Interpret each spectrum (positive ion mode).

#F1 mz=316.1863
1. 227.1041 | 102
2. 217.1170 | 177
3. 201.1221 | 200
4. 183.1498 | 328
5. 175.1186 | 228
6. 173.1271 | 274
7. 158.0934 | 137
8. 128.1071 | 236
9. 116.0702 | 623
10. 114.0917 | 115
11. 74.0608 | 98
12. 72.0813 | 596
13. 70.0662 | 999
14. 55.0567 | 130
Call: Ion C14H26N3O5+, likely [M+H]+ of C14H25N3O5; structure open. RT 1.8 min.

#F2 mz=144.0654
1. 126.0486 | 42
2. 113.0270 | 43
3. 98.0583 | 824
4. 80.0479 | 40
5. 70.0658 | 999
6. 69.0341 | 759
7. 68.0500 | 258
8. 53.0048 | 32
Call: The ion is C6H10NO3+. RT 1.8 min.
Possible structures for C6H9NO3 [M+H]+ (probability): 2-(2-methylprop-2-enoylamino)acetic acid, C=C(C)C(=O)NCC(=O)O (0.18) | 2-Butenoylglycine, CC=CC(=O)NCC(=O)O (0.08) | other (0.74)

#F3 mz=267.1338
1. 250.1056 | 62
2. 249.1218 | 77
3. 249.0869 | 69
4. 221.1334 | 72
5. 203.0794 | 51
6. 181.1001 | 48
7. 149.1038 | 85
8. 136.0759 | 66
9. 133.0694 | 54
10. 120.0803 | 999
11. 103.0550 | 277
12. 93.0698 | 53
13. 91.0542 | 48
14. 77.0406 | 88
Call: Ion C13H19N2O4+, likely [M+H]+ of C13H18N2O4; structure open. Class: Carboxylic acids and derivatives. RT 1.8 min.

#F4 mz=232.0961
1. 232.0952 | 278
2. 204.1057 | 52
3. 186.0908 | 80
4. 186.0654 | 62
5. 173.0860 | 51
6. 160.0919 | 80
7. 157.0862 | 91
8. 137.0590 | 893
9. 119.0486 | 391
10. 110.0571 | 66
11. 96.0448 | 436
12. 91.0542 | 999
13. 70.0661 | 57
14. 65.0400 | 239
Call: The ion is C13H14NO3+. RT 1.8 min.

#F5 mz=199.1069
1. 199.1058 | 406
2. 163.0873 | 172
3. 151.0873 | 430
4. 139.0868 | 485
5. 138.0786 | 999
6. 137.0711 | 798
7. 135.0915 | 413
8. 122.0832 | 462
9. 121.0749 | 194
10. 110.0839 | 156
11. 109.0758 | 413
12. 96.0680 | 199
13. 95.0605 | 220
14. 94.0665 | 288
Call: Ion C9H15N2O3+, likely [M+H]+ of C9H14N2O3; structure open. Class: Diazines. RT 1.9 min.

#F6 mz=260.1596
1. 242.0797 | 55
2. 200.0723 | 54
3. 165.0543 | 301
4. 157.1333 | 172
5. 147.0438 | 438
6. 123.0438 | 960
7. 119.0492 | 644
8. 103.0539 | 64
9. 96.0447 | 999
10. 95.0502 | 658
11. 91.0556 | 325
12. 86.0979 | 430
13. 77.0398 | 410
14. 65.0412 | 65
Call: Ion C11H22N3O4+, likely [M+H]+ of C11H21N3O4; structure open. RT 1.9 min.

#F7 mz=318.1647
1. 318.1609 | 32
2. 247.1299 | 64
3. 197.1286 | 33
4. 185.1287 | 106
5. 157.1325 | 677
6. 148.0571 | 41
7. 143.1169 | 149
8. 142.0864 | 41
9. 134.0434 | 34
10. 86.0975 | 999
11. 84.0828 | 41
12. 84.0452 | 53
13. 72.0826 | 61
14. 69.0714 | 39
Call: Ion C13H24N3O6+, likely [M+H]+ of C13H23N3O6; structure open. RT 1.9 min.

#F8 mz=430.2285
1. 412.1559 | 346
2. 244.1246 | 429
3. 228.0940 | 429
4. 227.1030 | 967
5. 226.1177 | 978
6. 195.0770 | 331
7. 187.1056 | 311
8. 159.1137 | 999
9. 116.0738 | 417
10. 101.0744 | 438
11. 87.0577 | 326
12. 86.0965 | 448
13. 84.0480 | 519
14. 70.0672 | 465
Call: Ion C18H32N5O7+, likely [M+H]+ of C18H31N5O7; structure open. RT 1.9 min.

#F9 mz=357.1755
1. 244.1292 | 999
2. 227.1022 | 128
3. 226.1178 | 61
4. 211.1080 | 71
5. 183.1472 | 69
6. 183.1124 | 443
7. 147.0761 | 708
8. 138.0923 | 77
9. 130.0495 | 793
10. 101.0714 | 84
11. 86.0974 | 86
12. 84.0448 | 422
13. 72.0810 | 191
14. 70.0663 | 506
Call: Ion C15H25N4O6+, likely [M+H]+ of C15H24N4O6; structure open. RT 1.9 min.

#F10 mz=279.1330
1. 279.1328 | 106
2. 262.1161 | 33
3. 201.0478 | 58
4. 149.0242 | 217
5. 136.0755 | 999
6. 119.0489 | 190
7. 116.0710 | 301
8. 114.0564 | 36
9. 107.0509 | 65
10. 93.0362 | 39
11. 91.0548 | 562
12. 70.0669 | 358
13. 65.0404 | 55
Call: The ion is C14H19N2O4+. Class: Carboxylic acids and derivatives. RT 2.0 min.

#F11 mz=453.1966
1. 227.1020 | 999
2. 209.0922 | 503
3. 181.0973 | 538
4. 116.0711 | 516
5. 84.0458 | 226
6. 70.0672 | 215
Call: The ion is C20H29N4O8+. RT 2.0 min.

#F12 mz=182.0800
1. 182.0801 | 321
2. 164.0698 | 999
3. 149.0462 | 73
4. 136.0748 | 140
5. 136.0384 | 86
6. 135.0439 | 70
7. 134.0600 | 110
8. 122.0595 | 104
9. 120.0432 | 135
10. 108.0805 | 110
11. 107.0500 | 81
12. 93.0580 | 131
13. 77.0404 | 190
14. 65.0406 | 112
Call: Ion C9H12NO3+, likely [M+H]+ of C9H11NO3; structure open. RT 2.0 min.

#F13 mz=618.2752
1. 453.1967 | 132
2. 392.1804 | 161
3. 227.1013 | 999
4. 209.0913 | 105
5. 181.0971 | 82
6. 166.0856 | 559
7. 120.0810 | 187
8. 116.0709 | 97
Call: Ion C29H40N5O10+, likely [M+H]+ of C29H39N5O10; structure open. Class: Polypeptides. RT 2.0 min.
Possible structures for C29H39N5O10 [M+H]+ (probability): NC(CCC(=O)O)C(=O)N1CCCC1C(=O)N1CCCC1C(=O)NC(CCC(=O)O)C(=O)NC(Cc1ccccc1)C(=O)O (in silico) (0.17) | other (0.83)

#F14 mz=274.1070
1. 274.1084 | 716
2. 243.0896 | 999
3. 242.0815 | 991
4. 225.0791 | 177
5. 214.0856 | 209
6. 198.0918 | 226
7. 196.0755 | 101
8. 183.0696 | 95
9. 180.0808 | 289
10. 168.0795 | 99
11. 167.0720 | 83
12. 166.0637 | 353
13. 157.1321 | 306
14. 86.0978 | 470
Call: The ion is C15H16NO4+. RT 2.0 min.

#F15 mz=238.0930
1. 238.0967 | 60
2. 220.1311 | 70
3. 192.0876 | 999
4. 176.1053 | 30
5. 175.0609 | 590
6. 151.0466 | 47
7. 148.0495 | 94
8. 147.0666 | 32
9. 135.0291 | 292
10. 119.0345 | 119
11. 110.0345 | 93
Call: Ion C9H12N5O3+, likely [M+H]+ of C9H11N5O3; structure open. Class: Imidazopyrimidines. RT 2.0 min.
Possible structures for C9H11N5O3 [M+H]+ (probability): 2-[(6-oxo-1,7-dihydropurin-2-yl)amino]butanoic acid, CCC(Nc1nc2nc[nH]c2c(=O)[nH]1)C(=O)O (0.45) | Sepiapterin, CC(O)C(=O)C1=Nc2c([nH]c(N)nc2=O)NC1 (0.10) | CC1(O)Nc2nc3nc[nH]c3c(=O)n2C1(C)O (0.06) | other (0.39)

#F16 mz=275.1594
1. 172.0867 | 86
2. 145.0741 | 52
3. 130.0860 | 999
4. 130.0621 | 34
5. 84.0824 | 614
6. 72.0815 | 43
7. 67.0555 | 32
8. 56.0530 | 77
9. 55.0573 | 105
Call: Ion C12H23N2O5+, likely [M+H]+ of C12H22N2O5; structure open. Class: Carboxylic acids and derivatives. RT 2.1 min.

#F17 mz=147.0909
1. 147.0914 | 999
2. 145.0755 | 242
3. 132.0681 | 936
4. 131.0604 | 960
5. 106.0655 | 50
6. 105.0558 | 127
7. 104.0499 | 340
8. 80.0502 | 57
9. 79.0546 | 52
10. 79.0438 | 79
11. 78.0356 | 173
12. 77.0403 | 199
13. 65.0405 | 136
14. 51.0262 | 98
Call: The ion is C9H11N2+. RT 2.1 min.

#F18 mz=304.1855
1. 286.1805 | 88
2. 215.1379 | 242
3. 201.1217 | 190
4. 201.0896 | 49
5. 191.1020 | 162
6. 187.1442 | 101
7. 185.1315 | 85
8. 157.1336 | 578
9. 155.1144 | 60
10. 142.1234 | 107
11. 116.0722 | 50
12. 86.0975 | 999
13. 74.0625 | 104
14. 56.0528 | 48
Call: Ion C13H26N3O5+, likely [M+H]+ of C13H25N3O5; structure open. Class: Polypeptides. RT 2.1 min.

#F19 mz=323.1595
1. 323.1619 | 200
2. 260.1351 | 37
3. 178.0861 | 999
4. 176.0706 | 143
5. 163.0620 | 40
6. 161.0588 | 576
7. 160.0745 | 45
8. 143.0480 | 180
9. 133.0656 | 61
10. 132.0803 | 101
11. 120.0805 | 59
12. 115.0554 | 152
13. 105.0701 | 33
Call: Best formula C16H22N2O5 as [M+H]+; not identified further. RT 2.1 min.

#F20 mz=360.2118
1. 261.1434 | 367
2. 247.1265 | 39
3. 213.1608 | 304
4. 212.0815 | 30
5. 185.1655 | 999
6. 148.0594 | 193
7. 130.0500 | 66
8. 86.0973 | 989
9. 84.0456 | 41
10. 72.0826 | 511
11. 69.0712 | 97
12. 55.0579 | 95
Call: Ion C16H30N3O6+, likely [M+H]+ of C16H29N3O6; structure open. RT 2.1 min.
Possible structures for C16H29N3O6 [M+H]+ (probability): Ile-Val-Glu, CCC(C)C(N)C(=O)NC(C(=O)NC(CCC(=O)O)C(=O)O)C(C)C (0.48) | Leu-Val-Glu, CC(C)CC(N)C(=O)NC(C(=O)NC(CCC(=O)O)C(=O)O)C(C)C (0.06) | Val-Ile-Glu, CCC(C)C(NC(=O)C(N)C(C)C)C(=O)NC(CCC(=O)O)C(=O)O (0.04) | other (0.42)

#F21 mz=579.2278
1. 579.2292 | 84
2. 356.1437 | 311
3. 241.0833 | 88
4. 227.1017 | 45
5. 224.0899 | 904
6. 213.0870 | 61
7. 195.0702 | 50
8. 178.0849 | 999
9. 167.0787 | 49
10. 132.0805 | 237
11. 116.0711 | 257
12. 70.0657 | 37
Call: Formula only (level 4): C33H33F3N2O2S, [M+H]+. RT 2.1 min.

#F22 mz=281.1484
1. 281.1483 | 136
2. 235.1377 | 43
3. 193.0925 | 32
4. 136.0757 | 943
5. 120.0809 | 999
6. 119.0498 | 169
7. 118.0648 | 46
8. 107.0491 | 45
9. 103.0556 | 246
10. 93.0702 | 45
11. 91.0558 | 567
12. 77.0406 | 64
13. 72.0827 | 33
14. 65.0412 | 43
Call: Ion C14H21N2O4+, likely [M+H]+ of C14H20N2O4; structure open. Class: Carboxylic acids and derivatives. RT 2.1 min.

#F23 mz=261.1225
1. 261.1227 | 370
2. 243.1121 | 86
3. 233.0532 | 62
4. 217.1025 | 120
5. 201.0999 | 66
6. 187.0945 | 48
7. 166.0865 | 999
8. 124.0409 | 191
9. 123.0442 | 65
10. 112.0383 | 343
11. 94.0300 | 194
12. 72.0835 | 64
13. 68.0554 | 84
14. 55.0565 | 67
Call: Ion C14H17N2O3+, likely [M+H]+ of C14H16N2O3; structure open. RT 2.1 min.

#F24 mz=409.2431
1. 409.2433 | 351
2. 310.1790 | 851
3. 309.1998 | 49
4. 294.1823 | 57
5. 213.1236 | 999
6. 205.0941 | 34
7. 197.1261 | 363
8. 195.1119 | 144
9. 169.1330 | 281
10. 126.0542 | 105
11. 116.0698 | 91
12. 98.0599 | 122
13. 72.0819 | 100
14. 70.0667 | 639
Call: Ion C20H33N4O5+, likely [M+H]+ of C20H32N4O5; structure open. Class: Polypeptides. RT 2.1 min.
Possible structures for C20H32N4O5 [M+H]+ (probability): CC(C)C(N)C(=O)N1CCCC1C(=O)N1CCCC1C(=O)N1CCCC1C(=O)O (in silico) (0.22) | other (0.78)

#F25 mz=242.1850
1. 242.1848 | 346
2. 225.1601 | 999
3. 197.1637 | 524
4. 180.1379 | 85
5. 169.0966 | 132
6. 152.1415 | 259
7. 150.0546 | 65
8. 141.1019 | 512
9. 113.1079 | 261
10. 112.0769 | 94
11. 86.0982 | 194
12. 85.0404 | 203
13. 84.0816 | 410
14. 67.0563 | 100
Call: Ion C12H24N3O2+, likely [M+H]+ of C12H23N3O2; structure open. RT 2.1 min.
Possible structures for C12H23N3O2 [M+H]+ (probability): 3-(4-aminobutyl)-6-(2-methylpropyl)piperazine-2,5-dione, CC(C)CC1NC(=O)C(CCCCN)NC1=O (0.40) | 3-(4-aminobutyl)-6-[(2S)-butan-2-yl]piperazine-2,5-dione, CCC(C)C1NC(=O)C(CCCCN)NC1=O (in silico) (0.10) | other (0.50)

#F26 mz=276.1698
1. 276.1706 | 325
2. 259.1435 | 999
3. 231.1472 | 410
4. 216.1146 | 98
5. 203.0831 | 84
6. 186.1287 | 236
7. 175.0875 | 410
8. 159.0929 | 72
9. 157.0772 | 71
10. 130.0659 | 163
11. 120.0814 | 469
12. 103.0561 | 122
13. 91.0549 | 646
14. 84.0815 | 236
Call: Ion C15H22N3O2+, likely [M+H]+ of C15H21N3O2; structure open. RT 2.1 min.
Possible structures for C15H21N3O2 [M+H]+ (probability): 3-(4-aminobutyl)-6-benzylpiperazine-2,5-dione, NCCCCC1NC(=O)C(Cc2ccccc2)NC1=O (0.17) | CC(C)(N)CC1NC(=O)C(Cc2ccccc2)NC1=O (in silico) (0.05) | other (0.78)

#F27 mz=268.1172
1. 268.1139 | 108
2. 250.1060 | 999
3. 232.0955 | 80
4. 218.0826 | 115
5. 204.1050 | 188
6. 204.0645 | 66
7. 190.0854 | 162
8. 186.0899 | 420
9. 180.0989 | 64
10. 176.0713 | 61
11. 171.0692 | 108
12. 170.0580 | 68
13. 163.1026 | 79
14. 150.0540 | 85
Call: Ion C13H18NO5+, likely [M+H]+ of C13H17NO5; structure open. RT 2.2 min.

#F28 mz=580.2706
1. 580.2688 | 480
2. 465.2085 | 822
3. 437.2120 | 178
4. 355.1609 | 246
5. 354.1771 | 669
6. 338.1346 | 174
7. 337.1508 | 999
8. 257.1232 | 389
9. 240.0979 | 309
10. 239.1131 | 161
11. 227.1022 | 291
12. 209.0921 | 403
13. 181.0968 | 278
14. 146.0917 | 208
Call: Ion C25H38N7O9+, likely [M+H]+ of C25H37N7O9; structure open. RT 2.2 min.
Possible structures for C25H37N7O9 [M+H]+ (probability): NC(=O)CCC(NC(=O)C1CCCN1C(=O)C1CCC(=O)N1)C(=O)NC(CCC(N)=O)C(=O)N1CCCC1C(=O)O (in silico) (0.17) | other (0.83)

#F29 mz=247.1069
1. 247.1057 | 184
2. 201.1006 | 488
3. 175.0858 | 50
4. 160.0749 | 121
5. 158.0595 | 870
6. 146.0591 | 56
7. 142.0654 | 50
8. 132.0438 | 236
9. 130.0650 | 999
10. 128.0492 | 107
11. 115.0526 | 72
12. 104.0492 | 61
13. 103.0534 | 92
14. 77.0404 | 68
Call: Ion C13H15N2O3+, likely [M+H]+ of C13H14N2O3; structure open. Class: Carboxylic acids and derivatives. RT 2.2 min.
Possible structures for C13H14N2O3 [M+H]+ (probability): CC1NC(C(=O)O)CC12C(=O)Nc1ccccc12 (in silico) (0.10) | CC1NC(C)C2(OC1=O)C(=O)Nc1ccccc12 (in silico) (0.03) | other (0.87)

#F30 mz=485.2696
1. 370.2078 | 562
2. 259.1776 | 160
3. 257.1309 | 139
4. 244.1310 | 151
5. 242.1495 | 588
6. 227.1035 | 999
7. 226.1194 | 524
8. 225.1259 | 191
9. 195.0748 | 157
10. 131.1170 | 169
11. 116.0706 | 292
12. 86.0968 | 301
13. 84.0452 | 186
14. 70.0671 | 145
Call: Ion C21H37N6O7+, likely [M+H]+ of C21H36N6O7; structure open. Class: Polypeptides. RT 2.3 min.

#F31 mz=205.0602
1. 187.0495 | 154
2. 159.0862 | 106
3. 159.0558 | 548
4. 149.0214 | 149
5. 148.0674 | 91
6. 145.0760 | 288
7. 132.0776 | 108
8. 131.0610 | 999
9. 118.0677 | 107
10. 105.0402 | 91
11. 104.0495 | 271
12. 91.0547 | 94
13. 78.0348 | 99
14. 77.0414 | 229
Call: Ion C10H9N2O3+, likely [M+H]+ of C10H8N2O3; structure open. RT 2.3 min.

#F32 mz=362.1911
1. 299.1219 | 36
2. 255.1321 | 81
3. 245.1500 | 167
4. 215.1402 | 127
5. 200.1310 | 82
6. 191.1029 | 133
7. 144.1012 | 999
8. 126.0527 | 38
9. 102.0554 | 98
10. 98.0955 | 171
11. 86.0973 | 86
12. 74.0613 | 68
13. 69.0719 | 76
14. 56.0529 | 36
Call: Ion C15H28N3O7+, likely [M+H]+ of C15H27N3O7; structure open. RT 2.3 min.

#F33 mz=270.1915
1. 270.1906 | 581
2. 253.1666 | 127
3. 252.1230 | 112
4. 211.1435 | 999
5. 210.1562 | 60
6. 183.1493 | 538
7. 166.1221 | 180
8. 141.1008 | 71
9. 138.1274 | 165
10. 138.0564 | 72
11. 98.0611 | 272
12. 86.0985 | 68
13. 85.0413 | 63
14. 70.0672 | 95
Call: Ion C12H24N5O2+, likely [M+H]+ of C12H23N5O2; structure open. RT 2.3 min.
Possible structures for C12H23N5O2 [M+H]+ (probability): cyclo(L-Leu-Arg), CC(C)CC1NC(=O)C(CCCNC(=N)N)NC1=O (0.44) | CCC(C)C1NC(=O)C(CCCNC(=N)N)NC1=O (in silico) (0.07) | other (0.49)

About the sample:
Source given for the study: vinegar
Acquired on: Agilent 5977B,  TripleTOF5600
Material: commercial vinegar
Dataset: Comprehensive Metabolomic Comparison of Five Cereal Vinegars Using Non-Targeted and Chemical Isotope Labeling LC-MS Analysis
Keywords: GC-MS, LC-MS
